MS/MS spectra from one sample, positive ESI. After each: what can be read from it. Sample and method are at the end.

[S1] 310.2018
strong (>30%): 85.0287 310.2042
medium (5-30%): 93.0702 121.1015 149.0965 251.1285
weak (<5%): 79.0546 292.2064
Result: [M+H]+ of CAR 10:3, C17H27NO4 (rule-based lipid annotation). The chain is known only by its carbons and double bonds. It comes off at 416 s.
Assigned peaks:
- 79.0546 = C6H7+
- 85.0287 = C4H5O2+
- 93.0702 = C7H9+
- 121.1015 = C9H13+
- 149.0965 = C10H13O+
- 251.1285 = C14H19O4+ (loss of C3H9N)
- 310.2042 = C17H28NO4+ precursor

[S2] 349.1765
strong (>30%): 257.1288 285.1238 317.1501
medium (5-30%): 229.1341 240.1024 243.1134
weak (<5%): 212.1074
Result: C18H25N2O5+; most likely C18H24N2O5 as [M+H]+. No structure assigned. It comes off at 417 s.
Assigned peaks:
- 229.1341 = C14H17N2O+
- 240.1024 = C15H14NO2+
- 243.1134 = C14H15N2O2+
- 257.1288 = C15H17N2O2+ (loss of C3H8O3)
- 285.1238 = C16H17N2O3+ (loss of C2H8O2)
- 317.1501 = C17H21N2O4+ (loss of CH4O)

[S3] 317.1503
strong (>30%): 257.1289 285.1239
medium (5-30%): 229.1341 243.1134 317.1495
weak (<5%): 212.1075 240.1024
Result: Composition C17H21N2O4+; not identified further. It comes off at 417 s.
Assigned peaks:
- 212.1075 = C14H14NO+
- 229.1341 = C14H17N2O+ (loss of C3H4O3)
- 240.1024 = C15H14NO2+ (loss of C2H7NO2)
- 243.1134 = C14H15N2O2+ (loss of C3H6O2)
- 257.1289 = C15H17N2O2+ (loss of C2H4O2)
- 285.1239 = C16H17N2O3+ (loss of CH4O)
- 317.1495 = C17H21N2O4+ precursor

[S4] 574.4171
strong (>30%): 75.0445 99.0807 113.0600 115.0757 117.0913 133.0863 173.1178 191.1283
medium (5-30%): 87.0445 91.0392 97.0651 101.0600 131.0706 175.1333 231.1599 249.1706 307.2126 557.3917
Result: C27H60NO11+; most likely C27H56O11 as [M+NH4]+. No structure assigned. It comes off at 419 s.
Assigned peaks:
- 75.0445 = C3H7O2+
- 87.0445 = C4H7O2+
- 91.0392 = C3H7O3+
- 97.0651 = C6H9O+
- 99.0807 = C6H11O+
- 101.0600 = C5H9O2+
- 113.0600 = C6H9O2+
- 115.0757 = C6H11O2+
- 117.0913 = C6H13O2+
- 131.0706 = C6H11O3+
- 173.1178 = C9H17O3+
- 175.1333 = C9H19O3+
- 191.1283 = C9H19O4+
- 231.1599 = C12H23O4+
- 249.1706 = C12H25O5+
- 307.2126 = C15H31O6+
- 557.3917 = C27H57O11+ (loss of NH3)

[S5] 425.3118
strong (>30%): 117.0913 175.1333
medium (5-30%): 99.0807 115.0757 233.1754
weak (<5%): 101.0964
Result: Composition C21H45O8+; not identified further. Likely class: Organooxygen compounds. It comes off at 419 s.
Assigned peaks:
- 99.0807 = C6H11O+
- 115.0757 = C6H11O2+
- 117.0913 = C6H13O2+
- 175.1333 = C9H19O3+
- 233.1754 = C12H25O4+

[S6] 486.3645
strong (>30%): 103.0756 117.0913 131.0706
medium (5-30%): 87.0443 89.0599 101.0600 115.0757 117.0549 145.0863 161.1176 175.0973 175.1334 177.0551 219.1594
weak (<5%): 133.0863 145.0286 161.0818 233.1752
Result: C23H52NO9+; most likely C23H48O9 as [M+NH4]+. No structure assigned. It comes off at 421 s.
Assigned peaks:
- 87.0443 = C4H7O2+
- 89.0599 = C4H9O2+
- 101.0600 = C5H9O2+
- 103.0756 = C5H11O2+
- 115.0757 = C6H11O2+
- 117.0549 = C5H9O3+
- 117.0913 = C6H13O2+
- 131.0706 = C6H11O3+
- 145.0286 = C9H5O2+
- 145.0863 = C7H13O3+
- 161.1176 = C8H17O3+
- 175.0973 = C8H15O4+
- 175.1334 = C9H19O3+
- 177.0551 = C10H9O3+
- 219.1594 = C11H23O4+
- 233.1752 = C12H25O4+

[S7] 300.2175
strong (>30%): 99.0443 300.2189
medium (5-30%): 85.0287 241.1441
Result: Composition C16H30NO4+; not identified further. Likely class: Fatty Acyls. It comes off at 427 s.
Assigned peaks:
- 85.0287 = C4H5O2+
- 99.0443 = C5H7O2+
- 241.1441 = C13H21O4+ (loss of C3H9N)
- 300.2189 = C16H30NO4+ precursor
Chance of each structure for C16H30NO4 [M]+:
- [4-carboxy-3-[(E)-oct-2-enoyl]oxybutyl]-trimethylazanium, CCCCCC=CC(=O)OC(CC[N+](C)(C)C)CC(=O)O (0.24)
- not listed (0.76)

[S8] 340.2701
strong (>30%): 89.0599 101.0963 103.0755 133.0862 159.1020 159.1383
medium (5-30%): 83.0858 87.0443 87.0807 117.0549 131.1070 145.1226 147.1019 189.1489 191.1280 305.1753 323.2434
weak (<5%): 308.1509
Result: C16H38NO6+; most likely C16H34O6 as [M+NH4]+. No structure assigned. Likely class: Organooxygen compounds. It comes off at 429 s.
Assigned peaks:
- 83.0858 = C6H11+
- 87.0443 = C4H7O2+
- 87.0807 = C5H11O+
- 89.0599 = C4H9O2+
- 101.0963 = C6H13O+
- 103.0755 = C5H11O2+
- 117.0549 = C5H9O3+
- 131.1070 = C7H15O2+
- 145.1226 = C8H17O2+
- 147.1019 = C7H15O3+
- 159.1020 = C8H15O3+
- 159.1383 = C9H19O2+
- 323.2434 = C16H35O6+ (loss of NH3)

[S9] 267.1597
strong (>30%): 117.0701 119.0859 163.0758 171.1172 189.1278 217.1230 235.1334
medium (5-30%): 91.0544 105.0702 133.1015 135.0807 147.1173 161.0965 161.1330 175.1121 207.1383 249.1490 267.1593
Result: Composition C15H23O4+; not identified further. It comes off at 430 s.
Assigned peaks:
- 91.0544 = C7H7+
- 105.0702 = C8H9+
- 117.0701 = C9H9+
- 119.0859 = C9H11+
- 135.0807 = C9H11O+
- 147.1173 = C11H15+
- 161.0965 = C11H13O+
- 161.1330 = C12H17+
- 163.0758 = C10H11O2+
- 171.1172 = C13H15+ (loss of C2H8O4)
- 175.1121 = C12H15O+ (loss of C3H8O3)
- 189.1278 = C13H17O+ (loss of C2H6O3)
- 207.1383 = C13H19O2+ (loss of C2H4O2)
- 217.1230 = C14H17O2+ (loss of CH6O2)
- 235.1334 = C14H19O3+ (loss of CH4O)
- 249.1490 = C15H21O3+ (loss of H2O)
- 267.1593 = C15H23O4+ precursor

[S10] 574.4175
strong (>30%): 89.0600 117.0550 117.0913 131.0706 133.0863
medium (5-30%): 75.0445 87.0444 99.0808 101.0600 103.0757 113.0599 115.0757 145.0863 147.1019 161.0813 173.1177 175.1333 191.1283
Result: C27H60NO11+; most likely C27H56O11 as [M+NH4]+. No structure assigned. It comes off at 432 s.
Assigned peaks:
- 75.0445 = C3H7O2+
- 87.0444 = C4H7O2+
- 89.0600 = C4H9O2+
- 99.0808 = C6H11O+
- 101.0600 = C5H9O2+
- 103.0757 = C5H11O2+
- 113.0599 = C6H9O2+
- 115.0757 = C6H11O2+
- 117.0550 = C5H9O3+
- 117.0913 = C6H13O2+
- 131.0706 = C6H11O3+
- 145.0863 = C7H13O3+
- 147.1019 = C7H15O3+
- 161.0813 = C7H13O4+
- 173.1177 = C9H17O3+
- 175.1333 = C9H19O3+
- 191.1283 = C9H19O4+

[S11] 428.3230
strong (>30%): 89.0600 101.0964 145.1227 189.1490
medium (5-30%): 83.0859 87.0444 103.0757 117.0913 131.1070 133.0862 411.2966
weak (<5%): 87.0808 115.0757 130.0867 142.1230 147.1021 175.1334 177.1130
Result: C20H46NO8+; most likely C20H42O8 as [M+NH4]+. No structure assigned. Likely class: Organooxygen compounds. It comes off at 436 s.
Assigned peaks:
- 83.0859 = C6H11+
- 87.0444 = C4H7O2+
- 89.0600 = C4H9O2+
- 101.0964 = C6H13O+
- 103.0757 = C5H11O2+
- 117.0913 = C6H13O2+
- 131.1070 = C7H15O2+
- 145.1227 = C8H17O2+
- 147.1021 = C7H15O3+
- 177.1130 = C8H17O4+
- 189.1490 = C10H21O3+
- 411.2966 = C20H43O8+ (loss of NH3)

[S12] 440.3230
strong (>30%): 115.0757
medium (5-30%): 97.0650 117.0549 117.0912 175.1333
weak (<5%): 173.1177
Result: C21H46NO8+; most likely C21H42O8 as [M+NH4]+. No structure assigned. Likely class: Organooxygen compounds. It comes off at 437 s.
Assigned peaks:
- 97.0650 = C6H9O+
- 115.0757 = C6H11O2+
- 117.0549 = C5H9O3+
- 117.0912 = C6H13O2+
- 173.1177 = C9H17O3+
- 175.1333 = C9H19O3+
Chance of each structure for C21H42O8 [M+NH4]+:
- CC(O)COC(C)COC(C)COC(C)COC(C)COC(C)COCC1CO1 (in silico) (0.13)
- not listed (0.87)

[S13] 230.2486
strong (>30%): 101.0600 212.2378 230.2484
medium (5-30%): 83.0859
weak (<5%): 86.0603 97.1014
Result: C14H32NO+; most likely C14H31NO as [M+H]+. No structure assigned. It comes off at 441 s.
Assigned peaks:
- 83.0859 = C6H11+
- 97.1014 = C7H13+
- 212.2378 = C14H30N+ (loss of H2O)
- 230.2484 = C14H32NO+ precursor

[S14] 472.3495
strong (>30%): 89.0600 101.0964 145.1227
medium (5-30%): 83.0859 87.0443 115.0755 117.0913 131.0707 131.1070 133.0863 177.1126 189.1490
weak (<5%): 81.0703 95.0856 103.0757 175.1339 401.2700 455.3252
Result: C22H50NO9+; most likely C22H46O9 as [M+NH4]+. No structure assigned. Likely class: Organooxygen compounds. It comes off at 441 s.
Assigned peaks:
- 83.0859 = C6H11+
- 87.0443 = C4H7O2+
- 89.0600 = C4H9O2+
- 101.0964 = C6H13O+
- 103.0757 = C5H11O2+
- 115.0755 = C6H11O2+
- 117.0913 = C6H13O2+
- 131.0707 = C6H11O3+
- 131.1070 = C7H15O2+
- 145.1227 = C8H17O2+
- 177.1126 = C8H17O4+
- 189.1490 = C10H21O3+

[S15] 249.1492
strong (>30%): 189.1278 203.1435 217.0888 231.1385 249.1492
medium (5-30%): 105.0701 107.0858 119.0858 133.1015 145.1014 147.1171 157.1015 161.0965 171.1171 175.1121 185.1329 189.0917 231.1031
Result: C15H21O3+; most likely C15H20O3 as [M+H]+. No structure assigned. It comes off at 442 s.
Assigned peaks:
- 105.0701 = C8H9+
- 107.0858 = C8H11+
- 119.0858 = C9H11+
- 145.1014 = C11H13+
- 147.1171 = C11H15+
- 157.1015 = C12H13+ (loss of C3H8O3)
- 161.0965 = C11H13O+ (loss of C4H8O2)
- 171.1171 = C13H15+ (loss of C2H6O3)
- 175.1121 = C12H15O+ (loss of C3H6O2)
- 185.1329 = C14H17+ (loss of CH2O2 + H2O)
- 189.0917 = C12H13O2+ (loss of C3H8O)
- 189.1278 = C13H17O+ (loss of C2H4O2)
- 203.1435 = C14H19O+ (loss of CH2O2)
- 231.1385 = C15H19O2+ (loss of H2O)
- 249.1492 = C15H21O3+ precursor

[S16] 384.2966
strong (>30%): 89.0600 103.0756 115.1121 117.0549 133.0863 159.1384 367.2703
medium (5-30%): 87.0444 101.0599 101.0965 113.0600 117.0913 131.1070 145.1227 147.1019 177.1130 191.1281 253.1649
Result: C18H42NO7+; most likely C18H38O7 as [M+NH4]+. No structure assigned. Likely class: Organooxygen compounds. It comes off at 444 s.
Assigned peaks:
- 87.0444 = C4H7O2+
- 89.0600 = C4H9O2+
- 101.0599 = C5H9O2+
- 101.0965 = C6H13O+
- 103.0756 = C5H11O2+
- 113.0600 = C6H9O2+
- 115.1121 = C7H15O+
- 117.0549 = C5H9O3+
- 117.0913 = C6H13O2+
- 131.1070 = C7H15O2+
- 145.1227 = C8H17O2+
- 147.1019 = C7H15O3+
- 159.1384 = C9H19O2+
- 177.1130 = C8H17O4+
- 191.1281 = C9H19O4+
- 253.1649 = C11H25O6+
- 367.2703 = C18H39O7+ (loss of NH3)

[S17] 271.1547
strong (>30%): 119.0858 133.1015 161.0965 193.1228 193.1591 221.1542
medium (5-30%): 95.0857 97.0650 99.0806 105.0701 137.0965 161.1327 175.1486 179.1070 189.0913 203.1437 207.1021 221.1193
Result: C14H23O5+; most likely C14H22O5 as [M+H]+. No structure assigned. It comes off at 447 s.
Assigned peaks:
- 95.0857 = C7H11+
- 97.0650 = C6H9O+
- 99.0806 = C6H11O+
- 105.0701 = C8H9+
- 119.0858 = C9H11+
- 137.0965 = C9H13O+
- 161.0965 = C11H13O+
- 161.1327 = C12H17+
- 175.1486 = C13H19+ (loss of CH4O5)
- 179.1070 = C11H15O2+ (loss of C3H8O3)
- 189.0913 = C12H13O2+ (loss of C2H10O3)
- 193.1228 = C12H17O2+ (loss of C2H6O3)
- 193.1591 = C13H21O+ (loss of CH2O4)
- 207.1021 = C12H15O3+ (loss of C2H8O2)

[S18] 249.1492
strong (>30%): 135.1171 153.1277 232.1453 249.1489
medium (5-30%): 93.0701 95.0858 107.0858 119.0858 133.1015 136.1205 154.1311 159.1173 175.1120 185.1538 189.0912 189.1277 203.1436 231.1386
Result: C15H21O3+; most likely C15H20O3 as [M+H]+. No structure assigned. It comes off at 448 s.
Assigned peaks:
- 93.0701 = C7H9+
- 95.0858 = C7H11+
- 107.0858 = C8H11+
- 119.0858 = C9H11+
- 135.1171 = C10H15+
- 153.1277 = C10H17O+ (loss of C5H4O2)
- 159.1173 = C12H15+ (loss of C3H6O3)
- 175.1120 = C12H15O+ (loss of C3H6O2)
- 189.0912 = C12H13O2+ (loss of C3H8O)
- 189.1277 = C13H17O+ (loss of C2H4O2)
- 203.1436 = C14H19O+ (loss of CH2O2)
- 231.1386 = C15H19O2+ (loss of H2O)
- 232.1453 = C15H20O2+•
- 249.1489 = C15H21O3+ precursor

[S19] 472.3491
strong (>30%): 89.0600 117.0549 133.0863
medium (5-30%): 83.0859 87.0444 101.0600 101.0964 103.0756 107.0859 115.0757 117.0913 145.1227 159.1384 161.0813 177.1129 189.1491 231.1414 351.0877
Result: C22H50NO9+; most likely C22H46O9 as [M+NH4]+. No structure assigned. Likely class: Organooxygen compounds. It comes off at 448 s.
Assigned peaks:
- 83.0859 = C6H11+
- 87.0444 = C4H7O2+
- 89.0600 = C4H9O2+
- 101.0600 = C5H9O2+
- 101.0964 = C6H13O+
- 103.0756 = C5H11O2+
- 107.0859 = C8H11+
- 115.0757 = C6H11O2+
- 117.0549 = C5H9O3+
- 117.0913 = C6H13O2+
- 145.1227 = C8H17O2+
- 159.1384 = C9H19O2+
- 161.0813 = C7H13O4+
- 177.1129 = C8H17O4+
- 189.1491 = C10H21O3+

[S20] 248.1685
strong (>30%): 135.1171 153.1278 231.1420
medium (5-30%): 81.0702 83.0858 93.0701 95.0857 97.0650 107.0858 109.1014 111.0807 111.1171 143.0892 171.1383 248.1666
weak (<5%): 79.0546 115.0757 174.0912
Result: Composition C12H26NO2S+; not identified further. It comes off at 448 s.
Assigned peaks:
- 81.0702 = C6H9+
- 83.0858 = C6H11+
- 93.0701 = C7H9+
- 95.0857 = C7H11+
- 97.0650 = C6H9O+
- 107.0858 = C8H11+
- 109.1014 = C8H13+
- 111.0807 = C7H11O+
- 111.1171 = C8H15+
- 135.1171 = C10H15+
- 143.0892 = C8H15S+
- 153.1278 = C10H17O+ (loss of C2H9NOS)
- 171.1383 = C10H19O2+ (loss of C2H7NS)
- 231.1420 = C12H23O2S+ (loss of NH3)
- 248.1666 = C12H26NO2S+ precursor

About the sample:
Source given for the study: environmental samples
MS platform: Q Exactive
This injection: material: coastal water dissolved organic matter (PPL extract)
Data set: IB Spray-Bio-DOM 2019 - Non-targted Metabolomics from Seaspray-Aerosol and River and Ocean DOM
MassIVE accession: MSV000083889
